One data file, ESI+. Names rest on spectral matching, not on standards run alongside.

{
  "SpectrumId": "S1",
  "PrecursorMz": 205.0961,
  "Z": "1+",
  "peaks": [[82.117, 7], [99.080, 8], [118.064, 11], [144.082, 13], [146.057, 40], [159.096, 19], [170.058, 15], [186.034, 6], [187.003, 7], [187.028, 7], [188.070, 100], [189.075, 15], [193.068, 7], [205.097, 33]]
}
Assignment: Ion C11H13N2O2+, likely [M+H]+ of C11H12N2O2; structure open. Retention time: 1.3 min.
Fragment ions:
  m/z 118.064 C8H8N+ loss of C3H5NO2
  m/z 188.070 C11H10NO2+ loss of NH3
  m/z 205.097 C11H13N2O2+ (precursor)
Chance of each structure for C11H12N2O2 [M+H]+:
  Tryptophan, NC(Cc1c[nH]c2ccccc12)C(=O)O, p=0.09
  2-(1H-indol-3-ylmethylamino)acetic acid, O=C(O)CNCc1c[nH]c2ccccc12, p=0.08
  other, p=0.83

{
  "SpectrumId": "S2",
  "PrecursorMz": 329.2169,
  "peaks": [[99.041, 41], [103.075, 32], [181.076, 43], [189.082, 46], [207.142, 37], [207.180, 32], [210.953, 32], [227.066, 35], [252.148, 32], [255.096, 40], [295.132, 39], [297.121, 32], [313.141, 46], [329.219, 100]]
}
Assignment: No confident match or formula. Retention time: 3.1 min.

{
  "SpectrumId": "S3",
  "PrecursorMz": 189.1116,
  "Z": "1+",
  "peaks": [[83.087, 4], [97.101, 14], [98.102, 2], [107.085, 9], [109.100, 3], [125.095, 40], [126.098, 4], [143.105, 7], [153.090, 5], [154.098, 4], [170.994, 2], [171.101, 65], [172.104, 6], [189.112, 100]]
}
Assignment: Neutral formula C9H16O4 ([M+H]+); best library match Azelaic acid, SMILES O=C(O)CCCCCCCC(=O)O. Shorthand FA 9:1;O2. Regioisomers cannot be ruled out by MS2. Compound class: Fatty Acyls. Retention time: 3.3 min.
Fragment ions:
  m/z 97.101 C7H13+ loss of C2H4O4
  m/z 107.085 C8H11+ loss of CH6O4
  m/z 125.095 C8H13O+ loss of CH2O2 + H2O
  m/z 143.105 C8H15O2+ loss of CH2O2
  m/z 153.090 C9H13O2+ loss of 2 H2O
  m/z 171.101 C9H15O3+ loss of H2O
  m/z 189.112 C9H17O4+ (precursor)

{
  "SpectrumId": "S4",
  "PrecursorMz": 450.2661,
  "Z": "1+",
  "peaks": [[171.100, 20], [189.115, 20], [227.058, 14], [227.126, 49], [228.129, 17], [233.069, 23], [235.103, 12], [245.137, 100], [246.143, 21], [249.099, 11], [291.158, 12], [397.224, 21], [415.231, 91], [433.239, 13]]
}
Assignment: The ion is C21H40NO9+. Likely class: Glycerolipids. Retention time: 4.4 min.
Fragment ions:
  m/z 171.100 C9H15O3+
  m/z 189.115 C12H15NO+•
  m/z 227.126 C12H19O4+
  m/z 245.137 C12H21O5+
  m/z 415.231 C21H35O8+ loss of H2O + NH3
  m/z 433.239 C21H37O9+ loss of NH3

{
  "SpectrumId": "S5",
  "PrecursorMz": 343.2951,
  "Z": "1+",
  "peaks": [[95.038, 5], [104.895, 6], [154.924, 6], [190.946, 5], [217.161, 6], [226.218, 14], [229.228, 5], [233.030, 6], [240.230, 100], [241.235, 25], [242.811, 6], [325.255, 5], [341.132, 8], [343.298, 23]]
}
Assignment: The ion is C19H39N2O3+. Likely class: Carboxylic acids and derivatives. Retention time: 5.1 min.
Fragment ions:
  m/z 229.228 C13H29N2O+
  m/z 240.230 C15H30NO+
  m/z 343.298 C19H39N2O3+ (precursor)

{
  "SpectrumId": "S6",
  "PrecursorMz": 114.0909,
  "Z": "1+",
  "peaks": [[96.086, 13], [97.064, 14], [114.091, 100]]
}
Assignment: The ion is C6H12NO+. Retention time: 5.2 min.
Fragment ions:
  m/z 97.064 C6H9O+ loss of NH3
  m/z 114.091 C6H12NO+ (precursor)

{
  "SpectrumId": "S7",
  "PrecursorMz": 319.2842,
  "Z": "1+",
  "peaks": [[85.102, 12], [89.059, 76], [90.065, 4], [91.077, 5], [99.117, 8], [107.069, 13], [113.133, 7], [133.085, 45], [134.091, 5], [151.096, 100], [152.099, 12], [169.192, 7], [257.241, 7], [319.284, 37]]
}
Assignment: The ion is C18H39O4+. Likely class: Organooxygen compounds. Retention time: 5.8 min.
Fragment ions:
  m/z 99.117 C7H15+
  m/z 107.069 C4H11O3+
  m/z 113.133 C8H17+
  m/z 151.096 C6H15O4+
  m/z 319.284 C18H39O4+ (precursor)

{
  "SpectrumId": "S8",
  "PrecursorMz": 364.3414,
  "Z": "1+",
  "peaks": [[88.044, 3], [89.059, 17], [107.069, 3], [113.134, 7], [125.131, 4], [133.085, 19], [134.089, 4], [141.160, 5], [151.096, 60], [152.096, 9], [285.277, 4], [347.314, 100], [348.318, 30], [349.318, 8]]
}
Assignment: Ion C20H46NO4+, likely [M+NH4]+ of C20H42O4; structure open. Likely class: Organooxygen compounds. Retention time: 7.5 min.
Fragment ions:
  m/z 151.096 C6H15O4+
  m/z 285.277 C18H37O2+ loss of C2H9NO2
  m/z 347.314 C20H43O4+ loss of NH3
Chance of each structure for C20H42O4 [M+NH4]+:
  2-[2-(2-tetradecoxyethoxy)ethoxy]ethanol, CCCCCCCCCCCCCCOCCOCCOCCO, p=0.47
  other, p=0.53

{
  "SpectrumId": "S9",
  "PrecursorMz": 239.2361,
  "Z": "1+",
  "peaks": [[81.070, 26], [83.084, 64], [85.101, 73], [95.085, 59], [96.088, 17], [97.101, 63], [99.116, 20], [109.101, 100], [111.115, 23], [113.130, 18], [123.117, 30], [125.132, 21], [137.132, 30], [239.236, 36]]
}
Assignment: The ion is C16H31O+. Retention time: 7.8 min.
Fragment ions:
  m/z 81.070 C6H9+
  m/z 83.084 C6H11+
  m/z 85.101 C6H13+
  m/z 95.085 C7H11+
  m/z 97.101 C7H13+
  m/z 99.116 C7H15+
  m/z 109.101 C8H13+
  m/z 111.115 C8H15+
  m/z 123.117 C9H15+
  m/z 125.132 C9H17+
  m/z 137.132 C10H17+
  m/z 239.236 C16H31O+ (precursor)

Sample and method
Species: Homo sapiens
Acquired on: maXis
Extract: ethanol-water (1:1)
Material: skin swab, index finger
Method: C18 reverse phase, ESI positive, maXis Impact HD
Clinical group: healthy
Data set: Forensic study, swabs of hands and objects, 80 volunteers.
